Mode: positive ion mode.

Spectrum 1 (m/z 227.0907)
+ 0-10% at m/z 167.0697 [C9H11O3+ (C2H4O2 lost)] 167.0333 [C8H7O4+ (C3H8O lost)] 177.0541 [C10H9O3+ (CH6O2 lost)] 184.0680 137.0593 171.0282.
++ 10-40% at m/z 151.0749 [C9H11O2+ (C2H4O3 lost)] 209.0803 [C11H13O4+ (H2O lost)] 165.0541 [C9H9O3+ (C2H6O2 lost)] 123.0436 [C7H7O2+ (C4H8O3 lost)] 141.0542 [C7H9O3+ (C4H6O2 lost)].
+++ 40-100% at m/z 183.0646 [C9H11O4+ (C2H4O lost)] 227.0905 [C11H15O5+ precursor].
Interpretation: Likely formula C11H14O5 ([M+H]+, ion C11H15O5+). (p = 0.99). Observed at 378 s.
Structure candidates for C11H14O5 [M+H]+, most likely first: 21% pyrenocine B, COc1cc(=O)oc(C)c1C(=O)CC(C)O; 9% Isochlamydosporol, COc1cc(=O)oc2c1C(O)OC(C)C2C; 70% not listed

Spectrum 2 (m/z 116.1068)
+ 0-10% at m/z 72.0806 [C4H10N+ (C2H4O lost)] 87.0677 100.1118 69.0697 [C5H9+ (CH5NO lost)] 59.0605 71.0602 72.0443 [C3H6NO+ (C3H8 lost)] 57.0337 [C3H5O+ (C3H9N lost)] 88.0753 [C4H10NO+ (C2H4 lost)] 98.0598 56.0497 55.0544.
++ 10-40% at m/z 57.0700 [C4H9+ (C2H5NO lost)] 70.0650 [C4H8N+ (C2H6O lost)] 98.0962 [C6H12N+ (H2O lost)].
+++ 40-100% at m/z 116.1067 [C6H14NO+ precursor].
Interpretation: Composition C6H14NO+; not identified further. (p = 1.00). Observed at 388 s.

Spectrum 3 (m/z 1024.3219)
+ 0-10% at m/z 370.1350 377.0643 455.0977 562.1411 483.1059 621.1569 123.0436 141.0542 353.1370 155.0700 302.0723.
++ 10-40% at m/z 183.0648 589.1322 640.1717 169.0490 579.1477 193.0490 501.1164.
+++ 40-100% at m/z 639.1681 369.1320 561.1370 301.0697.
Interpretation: Not annotated. Observed at 373 s.

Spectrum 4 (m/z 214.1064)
+ 0-10% at m/z 196.0961 [C10H14NO3+ (H2O lost)] 171.0648 [C8H11O4+ (C2H5N lost)] 86.0961 [C5H12N+ (C5H4O4 lost)] 85.0645 [C5H9O+ (C5H7NO3 lost)] 140.0338 [C6H6NO3+ (C4H10O lost)] 173.0997.
++ 10-40% at m/z 57.0700 [C4H9+ (C6H7NO4 lost)].
+++ 40-100% at m/z 172.0963 [C8H14NO3+ (C2H2O lost)] 214.1068 [C10H16NO4+ precursor].
Interpretation: Composition C10H16NO4+; not identified further. (p = 1.00). Observed at 376 s.

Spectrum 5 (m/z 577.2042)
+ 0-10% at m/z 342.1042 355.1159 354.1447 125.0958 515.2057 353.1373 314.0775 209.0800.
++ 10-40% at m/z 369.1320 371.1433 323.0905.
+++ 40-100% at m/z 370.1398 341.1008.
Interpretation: No confident match or formula. Observed at 390 s.

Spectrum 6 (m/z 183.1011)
+ 0-10% at m/z 165.0904 [C10H13O2+ (H2O lost)] 127.0387 [C6H7O3+ (C4H8 lost)] 141.0543 [C7H9O3+ (C3H6 lost)] 111.0437 [C6H7O2+ (C4H8O lost)] 165.0541 152.0783 131.9739 67.0178 [C4H3O+ (C6H12O2 lost)] 166.0853 97.0646 [C6H9O+ (C4H6O2 lost)] 109.0280 [C6H5O2+ (C4H10O lost)] 109.0645 [C7H9O+ (C3H6O2 lost)] 123.0801 [C8H11O+ (C2H4O2 lost)] 95.0853 81.0697.
++ 10-40% at m/z 139.0750 [C8H11O2+ (C2H4O lost)] 123.0437 [C7H7O2+ (C3H8O lost)] 125.0594 [C7H9O2+ (C3H6O lost)] 167.0698 [C9H11O3+ (CH4 lost)] 113.9634.
+++ 40-100% at m/z 151.0749 [C9H11O2+ (CH4O lost)] 183.1011 [C10H15O3+ precursor].
Interpretation: Composition C10H15O3+; not identified further. (p = 1.00). Observed at 391 s.

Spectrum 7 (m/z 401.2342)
+ 0-10% at m/z 173.1324 [C13H17+] 135.1164 [C10H15+] 101.0958 [C6H13O+] 147.1164 [C11H15+].
++ 10-40% at m/z 279.2310 [C18H31O2+ (C3H6O3S lost)] 109.1009 [C8H13+] 58.9951 [C2H3S+] 55.0544 [C4H7+] 123.1164 [C9H15+] 137.1321 [C10H17+] 205.0887 [C9H17O3S+ (C12H20O2 lost)] 401.2355 [C21H37O5S+ precursor] 69.0698 [C5H9+] 121.1007 [C9H13+] 93.0696 [C7H9+] 107.0852 [C8H11+].
+++ 40-100% at m/z 105.0002 [C3H5O2S+] 81.0696 [C6H9+] 95.0853 [C7H11+] 83.0853 [C6H11+] 67.0542 [C5H7+] 86.9897 [C3H3OS+].
Interpretation: Level 4: C21H37O5S+. Observed at 377 s.

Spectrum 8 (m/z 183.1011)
+ 0-10% at m/z 165.0906 [C10H13O2+ (H2O lost)] 127.0387 [C6H7O3+ (C4H8 lost)] 141.0542 [C7H9O3+ (C3H6 lost)] 111.0438 [C6H7O2+ (C4H8O lost)] 113.9633 165.0542 152.0783 166.0854 67.0178 [C4H3O+ (C6H12O2 lost)] 109.0281 [C6H5O2+ (C4H10O lost)] 95.0853 [C7H11+ (C3H4O3 lost)] 109.0645 [C7H9O+ (C3H6O2 lost)] 123.0800 [C8H11O+ (C2H4O2 lost)] 97.0646 [C6H9O+ (C4H6O2 lost)] 131.9741 99.0439.
++ 10-40% at m/z 139.0750 [C8H11O2+ (C2H4O lost)] 123.0437 [C7H7O2+ (C3H8O lost)] 125.0594 [C7H9O2+ (C3H6O lost)] 167.0698 [C9H11O3+ (CH4 lost)].
+++ 40-100% at m/z 151.0750 [C9H11O2+ (CH4O lost)] 183.1011 [C10H15O3+ precursor].
Interpretation: Composition C10H15O3+; not identified further. (p = 1.00). Observed at 380 s.

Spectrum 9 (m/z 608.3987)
+ 0-10% at m/z 465.1273 354.1441 353.1378 182.1167 [C10H16NO2+] 482.3038 454.3109.
++ 10-40% at m/z 157.0967 [C7H13N2O2+] 58.0652 [C3H8N+] 100.1118 [C6H14N+] 125.0957 213.1595 [C11H21N2O2+] 340.2218 [C17H30N3O4+] 368.2540 [C19H34N3O4+] 86.0598 [C4H8NO+] 271.1642 [C13H23N2O4+] 175.1077 [C7H15N2O3+] 212.1272 [C11H18NO3+].
+++ 40-100% at m/z 194.1171 [C11H16NO2+] 453.3056 [C23H41N4O5+ (C8H13NO2 lost)] 481.3005 [C24H41N4O6+ (C7H13NO lost)] 114.0546 [C5H8NO2+] 608.4008 [C31H54N5O7+ precursor].
Interpretation: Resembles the [M+H]+ spectrum of Destruxin B (CCC(C)C1NC(=O)C2CCCN2C(=O)C(CC(C)C)OC(=O)CCNC(=O)C(C)N(C)C(=O)C(C(C)C)N(C)C1=O, m/z 594.3861); the precursor differs by +CH2. Ion C31H54N5O7+, neutral C31H53N5O7. Reads as one more CH2 (methylated form or homolog). Treat the relationship as a lead only. Observed at 378 s.

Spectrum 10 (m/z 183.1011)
+ 0-10% at m/z 165.0905 [C10H13O2+ (H2O lost)] 127.0386 [C6H7O3+ (C4H8 lost)] 141.0543 [C7H9O3+ (C3H6 lost)] 111.0438 [C6H7O2+ (C4H8O lost)] 165.0542 152.0782 113.9634 166.0854 67.0178 [C4H3O+ (C6H12O2 lost)] 109.0282 [C6H5O2+ (C4H10O lost)] 123.0801 [C8H11O+ (C2H4O2 lost)] 95.0853 [C7H11+ (C3H4O3 lost)] 99.0438 109.0646 97.0646 81.0697.
++ 10-40% at m/z 139.0750 [C8H11O2+ (C2H4O lost)] 125.0594 [C7H9O2+ (C3H6O lost)] 123.0437 [C7H7O2+ (C3H8O lost)] 167.0698 [C9H11O3+ (CH4 lost)].
+++ 40-100% at m/z 151.0749 [C9H11O2+ (CH4O lost)] 183.1011 [C10H15O3+ precursor].
Interpretation: Composition C10H15O3+; not identified further. (p = 1.00). Observed at 369 s.

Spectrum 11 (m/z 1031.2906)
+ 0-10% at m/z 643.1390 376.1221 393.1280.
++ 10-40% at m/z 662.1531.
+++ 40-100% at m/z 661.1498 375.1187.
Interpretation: Not annotated. Observed at 375 s.

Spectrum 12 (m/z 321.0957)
++ 10-40% at m/z 137.0229 [C7H5O3+ (C9H12O4 lost)] 303.0853 [C16H15O6+ (H2O lost)] 149.0593 [C9H9O2+ (C7H8O5 lost)] 193.0490 [C10H9O4+ (C6H8O3 lost)] 183.0648 [C9H11O4+ (C7H6O3 lost)] 215.0697 [C13H11O3+ (C3H6O4 lost)] 229.0490 [C13H9O4+ (C3H8O3 lost)] 169.0492 [C8H9O4+ (C8H8O3 lost)] 175.0752 [C11H11O2+ (C5H6O5 lost)] 289.0688 [C15H13O6+ (CH4O lost)] 163.1114 271.0593 [C15H11O5+ (CH6O2 lost)] 219.0644 [C12H11O4+ (C4H6O3 lost)] 211.0595 [C10H11O5+ (C6H6O2 lost)] 123.0439 [C7H7O2+ (C9H10O5 lost)] 303.1599 285.1480 275.0908 [C15H15O5+ (CH2O2 lost)].
+++ 40-100% at m/z 261.0752 [C14H13O5+ (C2H4O2 lost)] 247.0594 [C13H11O5+ (C3H6O2 lost)] 243.0645 [C14H11O4+ (C2H6O3 lost)] 321.0974 [C16H17O7+ precursor].
Interpretation: Composition C16H17O7+; not identified further. Class: Benzopyrans. (p = 1.00). Observed at 383 s.

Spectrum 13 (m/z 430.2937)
+ 0-10% at m/z 196.0961 [C10H14NO3+ from *C(=O)c1c(O)c(C(C)CC)n(C)c1O] 316.2259 [C20H30NO2+ (C6H10O2 lost)] 163.1476 [C12H19+] 196.1327 [C11H18NO2+] 215.1102 388.2836 [C24H38NO3+ (C2H2O lost)] 225.1632 [C17H21+] 213.1632 [C16H21+] 384.2887 [C25H38NO2+ (CH2O2 lost)] 243.1735 [C17H23O+ (C9H17NO3 lost)] 119.0852 [C9H11+] 261.1844 [C17H25O2+ from *C(=O)C1C2C(C)CC(C)CC2C=CC1C1(C)OC1C].
++ 10-40% at m/z 170.1170 [C9H16NO2+ from *c1c(O)c(C(C)CC)n(C)c1O] 182.1170 [C10H16NO2+] 394.2726 [C26H36NO2+ (2 H2O lost)] 413.2864 358.2365 [C22H32NO3+ from *C1C=CC2CC(C)CC(C)C2C1C(=O)c1c(O)c(C(C)CC)n(C)c1O] 340.2258 [C22H30NO2+ (C4H10O2 lost)] 430.2939 [C26H40NO4+ precursor] 161.1320 [C12H17+].
+++ 40-100% at m/z 214.1067 [C10H16NO4+] 412.2831 [C26H38NO3+ (H2O lost)].
Interpretation: Level 2: C26H39NO4 | [M+H]+ | CC1CC(C)C2C(C=CC(C3(C)OC3C)C2C(=O)c2c(O)c(C(C)CC)n(C)c2O)C1. Observed at 386 s.

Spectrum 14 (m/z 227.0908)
+ 0-10% at m/z 167.0697 [C9H11O3+ (C2H4O2 lost)] 167.0335 [C8H7O4+ (C3H8O lost)] 184.0681 177.0542 [C10H9O3+ (CH6O2 lost)] 137.0594 171.0282.
++ 10-40% at m/z 151.0750 [C9H11O2+ (C2H4O3 lost)] 209.0803 [C11H13O4+ (H2O lost)] 123.0437 [C7H7O2+ (C4H8O3 lost)] 165.0542 [C9H9O3+ (C2H6O2 lost)] 141.0543 [C7H9O3+ (C4H6O2 lost)].
+++ 40-100% at m/z 183.0647 [C9H11O4+ (C2H4O lost)] 227.0907 [C11H15O5+ precursor].
Interpretation: Likely formula C11H14O5 ([M+H]+, ion C11H15O5+). (p = 0.99). Observed at 388 s.
Structure candidates for C11H14O5 [M+H]+, most likely first: 21% pyrenocine B, COc1cc(=O)oc(C)c1C(=O)CC(C)O; 9% Isochlamydosporol, COc1cc(=O)oc2c1C(O)OC(C)C2C; 70% not listed

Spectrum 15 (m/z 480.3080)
+ 0-10% at m/z 95.0854 [C7H11+] 354.1444 97.1010 [C7H13+] 81.0697 [C6H9+] 121.1009 [C9H13+] 309.2977 111.0802 [C7H11O+] 135.1166 [C10H15+] 109.1008 [C8H13+] 57.0337 [C3H5O+] 67.0542 [C5H7+] 125.0960 [C8H13O+] 57.0701 [C4H9+] 107.0854 [C8H11+] 55.0550 [C4H7+] 355.1485 59.0493.
++ 10-40% at m/z 340.2917 83.0853 [C6H11+] 69.0698 [C5H9+].
+++ 40-100% at m/z 339.2884 [C21H39O3+ (C2H8NO4P lost)] 308.2939 [C20H38NO+ (C3H9O6P lost)].
Interpretation: Fragments are those of a lysophosphatidylethanolamine. Mass fits LPE 18:1, C23H46NO7P, as [M+H]+. Double-bond position and branching are not determined. Observed at 392 s.

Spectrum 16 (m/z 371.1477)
+ 0-10% at m/z 325.1418 [C20H21O4+ (CH2O2 lost)] 55.0544 [C4H7+] 273.0383 [C14H9O6+ (C7H14 lost)] 324.0978 275.0543 301.0693 69.0698 247.0592.
++ 10-40% at m/z 125.0957 [C8H13O+] 354.1404 371.1467 [C21H23O6+ precursor] 97.1009 [C7H13+].
+++ 40-100% at m/z 353.1370 [C21H21O5+ (H2O lost)].
Interpretation: Composition C21H23O6+; not identified further. (p = 0.99). Observed at 383 s.

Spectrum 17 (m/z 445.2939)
+ 0-10% at m/z 225.1635 [C17H21+] 161.1320 [C12H17+] 161.0956 [C11H13O+] 95.0852 [C7H11+] 81.0697 [C6H9+] 130.0496 301.1794 [C19H25O3+ (C8H16O2 lost)].
++ 10-40% at m/z 445.2965 [C27H41O5+ precursor] 214.1068 191.1062 [C12H15O2+] 267.1738 [C19H23O+ (C8H18O4 lost)] 85.0646 [C5H9O+] 119.0852 [C9H11+] 113.0593 [C6H9O2+] 369.2410 [C24H33O3+ (C3H8O2 lost)] 286.1880 107.0853 [C8H11+] 143.0852 [C11H11+] 428.2807 69.0698 [C5H9+].
+++ 40-100% at m/z 285.1841 [C19H25O2+ (C8H16O3 lost)] 427.2822 [C27H39O4+ (H2O lost)].
Interpretation: Composition C27H41O5+; not identified further. (p = 1.00). Observed at 390 s.

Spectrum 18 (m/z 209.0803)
+ 0-10% at m/z 133.0644 [C9H9O+ (C2H4O3 lost)] 165.0905 [C10H13O2+ (CO2 lost)] 177.0541 [C10H9O3+ (CH4O lost)] 159.0435 [C10H7O2+ (CH6O2 lost)] 167.0697 [C9H11O3+ (C2H2O lost)] 123.0800 [C8H11O+ (C3H2O3 lost)] 135.0437 [C8H7O2+ (C3H6O2 lost)] 131.0488 [C9H7O+ (C2H6O3 lost)] 137.0958 [C9H13O+ (C2O3 lost)] 103.0539 [C8H7+ (C3H6O4 lost)] 150.0671 121.0645 [C8H9O+ (C3H4O3 lost)] 181.0854 [C10H13O3+ (CO lost)] 91.0538 [C7H7+ (C4H6O4 lost)].
++ 10-40% at m/z 123.0437 [C7H7O2+ (C4H6O2 lost)] 163.0748 [C10H11O2+ (CH2O2 lost)] 191.0697 [C11H11O3+ (H2O lost)] 135.0800 [C9H11O+ (C2H2O3 lost)] 149.0593 [C9H9O2+ (C2H4O2 lost)] 105.0696 [C8H9+ (C3H4O4 lost)].
+++ 40-100% at m/z 209.0802 [C11H13O4+ precursor] 69.0334 [C4H5O+ (C7H8O3 lost)].
Interpretation: Composition C11H13O4+; not identified further. (p = 1.00). Observed at 386 s.

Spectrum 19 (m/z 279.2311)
+ 0-10% at m/z 173.1320 83.0853 [C6H11+ (C12H20O2 lost)] 149.0230 224.1274 261.2205 [C18H29O+ (H2O lost)] 131.0852 [C10H11+ (C8H20O2 lost)] 149.1321 [C11H17+ (C7H14O2 lost)] 151.1476 [C11H19+ (C7H12O2 lost)] 147.1165 [C11H15+ (C7H16O2 lost)] 79.0541 [C6H7+].
++ 10-40% at m/z 123.1165 [C9H15+ (C9H16O2 lost)] 137.1322 [C10H17+ (C8H14O2 lost)] 121.1009 [C9H13+ (C9H18O2 lost)] 93.0697 [C7H9+ (C11H22O2 lost)] 135.1165 [C10H15+ (C8H16O2 lost)] 69.0698 [C5H9+] 107.0853 [C8H11+ (C10H20O2 lost)].
+++ 40-100% at m/z 81.0697 [C6H9+ (C12H22O2 lost)] 95.0853 [C7H11+ (C11H20O2 lost)] 67.0542 [C5H7+] 279.2308 [C18H31O2+ precursor] 109.1009 [C8H13+ (C10H18O2 lost)].
Interpretation: Composition C18H31O2+; not identified further. (p = 1.00). Observed at 389 s.

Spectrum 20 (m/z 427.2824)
+ 0-10% at m/z 171.1163 [C13H15+] 249.1629 [C19H21+ (C8H18O4 lost)].
++ 10-40% at m/z 427.2818 [C27H39O4+ precursor] 367.2618 [C25H35O2+ (C2H4O2 lost)] 349.2513 [C25H33O+ (C2H6O3 lost)] 107.0852 [C8H11+] 267.1735 [C19H23O+ (C8H16O3 lost)] 85.0645 [C5H9O+] 143.0851 [C11H11+] 214.1068 191.1060 [C12H15O2+] 95.0853 [C7H11+] 81.0696 [C6H9+] 213.1268 [C15H17O+] 286.1878 113.0593 [C6H9O2+] 69.0698 [C5H9+] 161.0955 [C11H13O+] 109.1009 [C8H13+] 225.1630 [C17H21+] 409.2700.
+++ 40-100% at m/z 285.1839 [C19H25O2+ (C8H14O2 lost)].
Interpretation: Best ion formula, uncertain: C27H39O4+. (p = 0.63). Observed at 385 s.

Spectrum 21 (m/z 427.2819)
++ 10-40% at m/z 213.1267 [C15H17O+] 95.0852 [C7H11+] 107.0852 [C8H11+] 350.2547 368.2650 135.1164 [C10H15+] 185.1319 [C14H17+] 321.2560 [C24H33+ (C3H6O4 lost)] 109.1009 [C8H13+] 81.0696 [C6H9+] 163.1475 [C12H19+] 427.2820 [C27H39O4+ precursor] 119.0851 [C9H11+] 121.1008 [C9H13+] 385.2724 [C25H37O3+ (C2H2O lost)] 149.1320 [C11H17+] 201.1632 [C15H21+] 161.1319 [C12H17+] 231.1373 [C15H19O2+ (C12H20O2 lost)] 93.0696 [C7H9+].
+++ 40-100% at m/z 367.2616 [C25H35O2+ (C2H4O2 lost)] 349.2513 [C25H33O+ (C2H6O3 lost)].
Interpretation: Composition C27H39O4+; not identified further. (p = 0.99). Observed at 374 s.

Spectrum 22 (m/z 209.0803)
+ 0-10% at m/z 149.0593 [C9H9O2+ (C2H4O2 lost)] 133.0645 [C9H9O+ (C2H4O3 lost)] 105.0696 [C8H9+ (C3H4O4 lost)] 165.0905 [C10H13O2+ (CO2 lost)] 177.0541 [C10H9O3+ (CH4O lost)] 159.0437 [C10H7O2+ (CH6O2 lost)] 167.0698 [C9H11O3+ (C2H2O lost)] 123.0799 [C8H11O+ (C3H2O3 lost)] 135.0437 [C8H7O2+ (C3H6O2 lost)] 137.0958 [C9H13O+ (C2O3 lost)] 131.0489 [C9H7O+ (C2H6O3 lost)] 150.0672 121.0645 [C8H9O+ (C3H4O3 lost)] 103.0539 [C8H7+ (C3H6O4 lost)] 181.0855 [C10H13O3+ (CO lost)] 91.0539 [C7H7+ (C4H6O4 lost)].
++ 10-40% at m/z 69.0334 [C4H5O+ (C7H8O3 lost)] 123.0437 [C7H7O2+ (C4H6O2 lost)] 191.0697 [C11H11O3+ (H2O lost)] 163.0748 [C10H11O2+ (CH2O2 lost)] 135.0801 [C9H11O+ (C2H2O3 lost)].
+++ 40-100% at m/z 209.0802 [C11H13O4+ precursor].
Interpretation: Composition C11H13O4+; not identified further. (p = 1.00). Observed at 375 s.

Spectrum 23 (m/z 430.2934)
+ 0-10% at m/z 161.1319 [C12H17+] 358.2365 [C22H32NO3+ from *C1C=CC2CC(C)CC(C)C2C1C(=O)c1c(O)c(C(C)CC)n(C)c1O] 430.2946 [C26H40NO4+ precursor] 196.0961 [C10H14NO3+ from *C(=O)c1c(O)c(C(C)CC)n(C)c1O] 316.2259 [C20H30NO2+ (C6H10O2 lost)] 163.1476 [C12H19+] 225.1631 [C17H21+] 196.1327 [C11H18NO2+] 213.1630 [C16H21+] 215.1104 119.0852 [C9H11+] 355.2134 109.1009 [C8H13+] 145.1007 [C11H13+] 388.2830 [C24H38NO3+ (C2H2O lost)].
++ 10-40% at m/z 170.1170 [C9H16NO2+ from *c1c(O)c(C(C)CC)n(C)c1O] 182.1170 [C10H16NO2+] 394.2727 [C26H36NO2+ (2 H2O lost)] 340.2259 [C22H30NO2+ (C4H10O2 lost)] 413.2863.
+++ 40-100% at m/z 214.1067 [C10H16NO4+] 412.2830 [C26H38NO3+ (H2O lost)].
Interpretation: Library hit: CCC(C)c1c(O)c(C(=O)C2C3C(C)CC(C)CC3C=CC2C2(C)OC2C)c(O)n1C; C26H39NO4; [M+H]+. Observed at 375 s.

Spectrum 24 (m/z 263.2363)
++ 10-40% at m/z 123.1165 [C9H15+ (C9H16O lost)] 121.1009 [C9H13+ (C9H18O lost)] 133.1009 [C10H13+ (C8H18O lost)] 147.1165 [C11H15+ (C7H16O lost)] 83.0853 [C6H11+ (C12H20O lost)] 161.1320 [C12H17+ (C6H14O lost)] 93.0696 [C7H9+ (C11H22O lost)] 107.0853 [C8H11+ (C10H20O lost)] 135.1165 [C10H15+ (C8H16O lost)] 165.1634 [C12H21+ (C6H10O lost)] 57.0701 [C4H9+] 149.1322 [C11H17+ (C7H14O lost)] 69.0698 [C5H9+ (C13H22O lost)] 119.0852 [C9H11+ (C9H20O lost)] 163.1476 [C12H19+ (C6H12O lost)] 175.1478 [C13H19+ (C5H12O lost)].
+++ 40-100% at m/z 263.2363 [C18H31O+ precursor] 95.0853 [C7H11+ (C11H20O lost)] 81.0697 [C6H9+ (C12H22O lost)] 109.1009 [C8H13+ (C10H18O lost)] 67.0542 [C5H7+ (C13H24O lost)] 245.2258 [C18H29+ (H2O lost)].
Interpretation: Composition C18H31O+; not identified further. (p = 1.00). Observed at 393 s.

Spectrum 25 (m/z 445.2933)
++ 10-40% at m/z 214.1068 119.0853 [C9H11+] 97.0646 [C6H9O+] 301.1792 [C19H25O3+ (C8H16O2 lost)] 219.1012 [C13H15O3+] 85.0646 [C5H9O+] 81.0697 [C6H9+] 181.1218 [C11H17O2+] 191.1063 [C12H15O2+] 267.1741 [C19H23O+ (C8H18O4 lost)] 107.0853 [C8H11+] 95.0853 [C7H11+] 121.1009 [C9H13+] 145.1008 [C11H13+] 283.1681 [C19H23O2+ (C8H18O3 lost)].
+++ 40-100% at m/z 285.1842 [C19H25O2+ (C8H16O3 lost)] 69.0698 [C5H9+] 209.0804 [C11H13O4+] 196.1329 427.2819 [C27H39O4+ (H2O lost)] 445.2965 [C27H41O5+ precursor] 115.0750 [C6H11O2+].
Interpretation: Composition C27H41O5+; not identified further. (p = 0.99). Observed at 379 s.

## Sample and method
Sample origin: Alternaria
Mass spectrometer: Q Exactive
Method: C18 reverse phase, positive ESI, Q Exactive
Extract: ethyl acetate
Time: 3 weeks
Material: fungal culture extract
Study: Chemical and Genetic Fungal Diversity
MassIVE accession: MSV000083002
